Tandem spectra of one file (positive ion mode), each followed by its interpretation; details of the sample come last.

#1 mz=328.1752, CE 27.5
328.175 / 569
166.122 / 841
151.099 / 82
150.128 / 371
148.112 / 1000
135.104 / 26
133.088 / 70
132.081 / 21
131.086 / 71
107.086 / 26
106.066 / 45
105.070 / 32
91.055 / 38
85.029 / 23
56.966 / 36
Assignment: Fragment formulas: 166.122 C10H16NO+, 150.128 C10H16N+, 148.112 C10H14N+, 131.086 C10H11+. Tentative composition C16H26NO6+.

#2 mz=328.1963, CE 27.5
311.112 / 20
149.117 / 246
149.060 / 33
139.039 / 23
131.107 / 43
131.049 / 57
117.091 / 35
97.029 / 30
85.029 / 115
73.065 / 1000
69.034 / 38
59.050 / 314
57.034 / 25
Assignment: Main product ions: 149.117 C7H17O3+, 73.065 C4H9O+, 59.050 C3H7O+. C13H30NO8+; most likely C13H26O8 as [M+NH4]+. No structure assigned.

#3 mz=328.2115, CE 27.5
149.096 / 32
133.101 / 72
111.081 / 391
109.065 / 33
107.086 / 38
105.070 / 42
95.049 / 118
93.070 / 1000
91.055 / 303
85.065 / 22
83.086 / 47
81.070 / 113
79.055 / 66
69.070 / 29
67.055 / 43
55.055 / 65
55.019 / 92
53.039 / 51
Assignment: C17H30NO5+; most likely C17H26O5 as [M+NH4]+. No structure assigned.

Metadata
Species named by the depositors: Illicium henryi
Acquired on: Q Exactive
Data set: Reference metabolome of Illicium henryi, several tissues, redundant spectra removed
